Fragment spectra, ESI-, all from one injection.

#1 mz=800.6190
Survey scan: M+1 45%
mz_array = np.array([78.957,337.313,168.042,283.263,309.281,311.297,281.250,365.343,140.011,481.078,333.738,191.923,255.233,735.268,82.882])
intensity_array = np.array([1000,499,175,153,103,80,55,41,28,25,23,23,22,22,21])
label = ["","","C4H11NO4P-","C18H35O2-","","","","C24H45O2-","","","","","","",""]
ID: [M-H]- of PE 40:1, C45H88NO8P (rule-based lipid annotation). It comes off at 14.2 min. CE 40.

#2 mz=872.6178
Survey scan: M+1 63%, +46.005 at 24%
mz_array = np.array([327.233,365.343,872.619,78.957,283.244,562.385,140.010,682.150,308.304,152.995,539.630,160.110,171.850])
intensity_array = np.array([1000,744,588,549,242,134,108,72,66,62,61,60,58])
label = ["C22H31O2-","C24H45O2-","C51H87NO8P- (precursor)","","C21H31-","","C6H4O4-•","","","","","",""]
ID: phosphatidylethanolamine; PE 22:6_24:1; C51H88NO8P; [M-H]-. It comes off at 13.6 min. CE 40.

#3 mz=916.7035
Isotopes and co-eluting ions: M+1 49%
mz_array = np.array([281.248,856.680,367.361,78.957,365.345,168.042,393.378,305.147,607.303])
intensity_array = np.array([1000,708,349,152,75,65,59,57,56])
label = ["C18H33O2-","C49H95NO8P- (C2H4O2 lost)","","","","","","",""]
ID: C51H99NO10P-; most likely C50H98NO8P as [M+HCOO]-. No structure assigned. It comes off at 14.7 min. CE 40.

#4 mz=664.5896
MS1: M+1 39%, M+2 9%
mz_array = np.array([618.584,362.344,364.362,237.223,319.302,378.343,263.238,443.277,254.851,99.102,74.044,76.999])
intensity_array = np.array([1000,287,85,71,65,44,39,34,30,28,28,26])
label = ["C40H76NO3- (CH2O2 lost)","","","","","","","","","","",""]
ID: Composition C41H78NO5-; not identified further. Class: Sphingolipids. It comes off at 13.6 min. CE 40.

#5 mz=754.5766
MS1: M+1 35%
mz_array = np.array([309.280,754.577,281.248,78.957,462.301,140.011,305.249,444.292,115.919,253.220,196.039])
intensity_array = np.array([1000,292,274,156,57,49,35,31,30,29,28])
label = ["C20H37O2-","C43H81NO7P- (precursor)","C18H33O2-","","","","","","","",""]
ID: C43H81NO7P-; most likely C43H82NO7P as [M-H]-. No structure assigned. Class: Glycerophospholipids. It comes off at 13.4 min. CE 40.

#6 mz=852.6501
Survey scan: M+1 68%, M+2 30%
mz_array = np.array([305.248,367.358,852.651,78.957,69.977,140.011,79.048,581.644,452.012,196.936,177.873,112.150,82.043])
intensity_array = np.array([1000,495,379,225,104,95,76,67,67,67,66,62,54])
label = ["C20H33O2-","C24H47O2-","C49H91NO8P- (precursor)","","","C2H7NO4P-","","","","","","",""]
ID: phosphatidylethanolamine; PE 20:3_24:0; C49H92NO8P; [M-H]-. Double-bond positions are not determined. It comes off at 14.6 min. CE 40.

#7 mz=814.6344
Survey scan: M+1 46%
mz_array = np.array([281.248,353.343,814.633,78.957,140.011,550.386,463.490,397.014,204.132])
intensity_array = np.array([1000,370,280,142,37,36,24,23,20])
label = ["C18H33O2-","C23H45O2-","C46H89NO8P- (precursor)","","","","","",""]
ID: [M-H]- of PE 18:1_23:0, C46H90NO8P (rule-based lipid annotation). It comes off at 14.6 min. CE 40.

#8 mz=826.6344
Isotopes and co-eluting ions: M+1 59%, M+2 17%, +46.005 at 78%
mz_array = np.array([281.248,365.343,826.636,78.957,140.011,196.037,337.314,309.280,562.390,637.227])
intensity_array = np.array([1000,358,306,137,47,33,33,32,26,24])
label = ["C18H33O2-","C24H45O2-","C47H89NO8P- (precursor)","","C2H7NO4P-","","","","",""]
ID: phosphatidylethanolamine; PE 18:1_24:1; C47H90NO8P; [M-H]-. It comes off at 14.3 min. CE 40.

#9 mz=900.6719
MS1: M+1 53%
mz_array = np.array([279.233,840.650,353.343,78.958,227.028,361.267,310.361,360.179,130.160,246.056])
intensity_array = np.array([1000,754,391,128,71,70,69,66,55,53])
label = ["C18H31O2-","C48H91NO8P- (C2H4O2 lost)","","","","","","C13H31NO8P-","C8H20N-",""]
ID: Head-group and chain ions give phosphatidylcholine: PC 18:2_23:0, C49H94NO8P, [M+HCOO]-. Chain lengths come from the fragments; sn-positions and double-bond positions are open. It comes off at 14.1 min. CE 40.

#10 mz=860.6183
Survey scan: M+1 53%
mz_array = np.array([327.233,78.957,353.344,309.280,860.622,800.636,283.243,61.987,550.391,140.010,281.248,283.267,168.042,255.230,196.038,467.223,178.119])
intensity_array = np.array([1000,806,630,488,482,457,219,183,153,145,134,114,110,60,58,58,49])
label = ["C22H31O2-","","","C20H37O2-","C50H87NO8P- (precursor)","","C21H31-","","C35H52NO4-","C6H4O4-•","C18H33O2-","","C4H11NO4P-","","C5H11NO5P-","",""]
ID: Fragments are those of a phosphatidylethanolamine. Mass fits PE 22:6_23:0, C50H88NO8P, as [M-H]-. It comes off at 13.9 min. CE 40.

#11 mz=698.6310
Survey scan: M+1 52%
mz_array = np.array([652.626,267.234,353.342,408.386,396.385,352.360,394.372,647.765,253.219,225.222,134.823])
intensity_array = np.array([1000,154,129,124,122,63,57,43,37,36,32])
label = ["C41H82NO4- (CH2O2 lost)","C17H31O2-","C23H45O2-","","C25H50NO2-","","","","","",""]
ID: Composition C42H84NO6-; not identified further. It comes off at 14.3 min. CE 40.

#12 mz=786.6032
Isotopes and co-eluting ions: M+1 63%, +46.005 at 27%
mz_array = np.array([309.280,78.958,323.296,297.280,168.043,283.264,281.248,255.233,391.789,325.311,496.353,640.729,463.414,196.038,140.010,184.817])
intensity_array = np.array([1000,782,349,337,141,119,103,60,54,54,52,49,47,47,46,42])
label = ["C20H37O2-","","C21H39O2-","C19H37O2-","C4H11NO4P-","C18H35O2-","C18H33O2-","C16H31O2-","","C21H41O2-","","","C30H55O3-","C5H11NO5P-","",""]
ID: Fragments are those of a phosphatidylethanolamine. Mass fits PE 39:1, C44H86NO8P, as [M-H]-. It comes off at 14.0 min. CE 40.

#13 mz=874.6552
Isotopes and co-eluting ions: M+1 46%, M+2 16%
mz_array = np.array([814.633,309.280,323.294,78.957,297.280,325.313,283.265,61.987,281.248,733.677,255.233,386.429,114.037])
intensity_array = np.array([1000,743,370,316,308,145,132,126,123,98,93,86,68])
label = ["C46H89NO8P- (C2H4O2 lost)","C20H37O2-","","","C19H37O2-","","","","C18H33O2-","","C16H31O2-","",""]
ID: [M+HCOO]- of PC 39:1, C47H92NO8P (rule-based lipid annotation). It comes off at 13.9 min. CE 40.

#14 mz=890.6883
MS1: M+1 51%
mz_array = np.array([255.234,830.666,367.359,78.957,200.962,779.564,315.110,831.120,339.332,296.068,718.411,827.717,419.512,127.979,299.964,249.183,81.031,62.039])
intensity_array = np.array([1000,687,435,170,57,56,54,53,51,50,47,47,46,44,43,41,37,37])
label = ["C16H31O2-","C47H93NO8P- (C2H4O2 lost)","C24H47O2-","","","","","","","C13H15NO5P-","","","","","","","",""]
ID: Head-group and chain ions give phosphatidylcholine: PC 16:0_24:0, C48H96NO8P, [M+HCOO]-. It comes off at 14.7 min. CE 40.

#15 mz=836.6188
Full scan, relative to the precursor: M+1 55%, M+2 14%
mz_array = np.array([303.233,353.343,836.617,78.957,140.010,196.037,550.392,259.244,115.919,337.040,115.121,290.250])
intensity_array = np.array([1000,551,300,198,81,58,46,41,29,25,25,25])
label = ["C20H31O2-","C23H45O2-","C48H87NO8P- (precursor)","","","C5H11NO5P-","","","","","",""]
ID: Fragments are those of a phosphatidylethanolamine. Mass fits PE 20:4_23:0, C48H88NO8P, as [M-H]-. It comes off at 14.1 min. CE 40.

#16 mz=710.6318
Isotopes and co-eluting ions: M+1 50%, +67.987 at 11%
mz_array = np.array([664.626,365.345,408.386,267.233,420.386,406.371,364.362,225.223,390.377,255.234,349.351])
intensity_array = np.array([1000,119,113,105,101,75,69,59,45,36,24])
label = ["C42H82NO4- (CH2O2 lost)","","","C17H31O2-","","","","C15H29O-","","",""]
ID: Composition C43H84NO6-; not identified further. It comes off at 13.9 min. CE 40.

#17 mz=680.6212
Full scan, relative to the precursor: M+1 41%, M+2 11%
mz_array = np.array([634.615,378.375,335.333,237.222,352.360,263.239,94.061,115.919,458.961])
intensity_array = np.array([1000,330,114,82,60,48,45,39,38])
label = ["C41H80NO3- (CH2O2 lost)","","C23H43O-","C16H29O-","","","","",""]
ID: Composition C42H82NO5-; not identified further. It comes off at 14.5 min. CE 40.

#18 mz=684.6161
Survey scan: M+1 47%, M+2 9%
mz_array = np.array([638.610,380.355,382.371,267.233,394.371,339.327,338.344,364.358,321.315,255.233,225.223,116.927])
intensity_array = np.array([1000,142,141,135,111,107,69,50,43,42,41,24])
label = ["C40H80NO4- (CH2O2 lost)","","","C17H31O2-","","C22H43O2-","C22H44NO-","C24H46NO-","","C16H31O2-","C15H29O-",""]
ID: Composition C41H82NO6-; not identified further. Class: Sphingolipids. It comes off at 14.0 min. CE 40.

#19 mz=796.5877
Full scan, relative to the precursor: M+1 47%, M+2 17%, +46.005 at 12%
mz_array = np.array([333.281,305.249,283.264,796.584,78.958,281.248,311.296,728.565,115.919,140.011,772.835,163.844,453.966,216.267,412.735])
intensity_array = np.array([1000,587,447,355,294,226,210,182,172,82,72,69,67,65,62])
label = ["C22H37O2-","C20H33O2-","C18H35O2-","C45H83NO8P- (precursor)","","C18H33O2-","C20H39O2-","","","C2H7NO4P-","","","","",""]
ID: Level 3: PE 40:3 | C45H84NO8P | [M-H]-. It comes off at 13.4 min. CE 40.

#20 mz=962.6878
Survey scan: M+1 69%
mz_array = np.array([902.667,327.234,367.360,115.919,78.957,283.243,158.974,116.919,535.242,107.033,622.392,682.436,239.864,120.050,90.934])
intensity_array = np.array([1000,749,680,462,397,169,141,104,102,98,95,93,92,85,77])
label = ["","C22H31O2-","","","","C21H31-","","","","","","","","",""]
ID: [M+HCOO]- of PC 22:6_24:0, C54H96NO8P (rule-based lipid annotation). It comes off at 14.1 min. CE 40.

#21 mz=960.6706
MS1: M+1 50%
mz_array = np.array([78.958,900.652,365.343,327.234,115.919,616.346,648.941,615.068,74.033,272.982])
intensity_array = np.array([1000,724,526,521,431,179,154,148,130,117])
label = ["","","C24H45O2-","C22H31O2-","","","","","",""]
ID: phosphatidylcholine; PC 22:6_24:1; C54H94NO8P; [M+HCOO]-. It comes off at 13.5 min. CE 40.

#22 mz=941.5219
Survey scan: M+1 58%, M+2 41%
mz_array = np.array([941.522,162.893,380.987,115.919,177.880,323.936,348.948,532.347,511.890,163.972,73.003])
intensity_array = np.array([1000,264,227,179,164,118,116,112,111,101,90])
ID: Unknown. It comes off at 14.6 min. CE 40.

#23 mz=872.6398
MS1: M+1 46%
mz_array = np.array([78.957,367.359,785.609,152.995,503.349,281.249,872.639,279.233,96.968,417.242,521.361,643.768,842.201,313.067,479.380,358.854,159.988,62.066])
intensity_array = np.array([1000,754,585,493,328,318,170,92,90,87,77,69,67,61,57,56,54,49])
label = ["","","","C3H6O5P-","C27H52O6P-","","C48H91NO10P- (precursor)","C18H31O2-","","","C27H54O7P-","","","","","","C4H2NO6-",""]
ID: Fragments are those of a phosphatidylserine. Mass fits PS 18:1_24:0, C48H92NO10P, as [M-H]-. It comes off at 14.2 min. CE 40.

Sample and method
Sample origin: Mus musculus
MS platform: Thermo Q Exactive Plus Orbitrap
Preparation in this study: Heart tissue two-phase lipid extraction, dried and resuspended in acetonitrile/isopropanol/water. CSH C18 UHPLC, Q Exactive Plus, positive and negative ESI, full MS plus data-dependent MS/MS.
Study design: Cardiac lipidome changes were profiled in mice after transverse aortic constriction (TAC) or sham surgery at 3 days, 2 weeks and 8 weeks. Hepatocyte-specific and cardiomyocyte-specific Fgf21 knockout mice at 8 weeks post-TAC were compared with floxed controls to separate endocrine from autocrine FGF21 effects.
Method: negative ion mode, reversed phase C18
Material: heart
Treatment: transverse aortic constriction
Time: 2 weeks post-surgery
Genotype: Fgf21 floxed control (wild type)
Study: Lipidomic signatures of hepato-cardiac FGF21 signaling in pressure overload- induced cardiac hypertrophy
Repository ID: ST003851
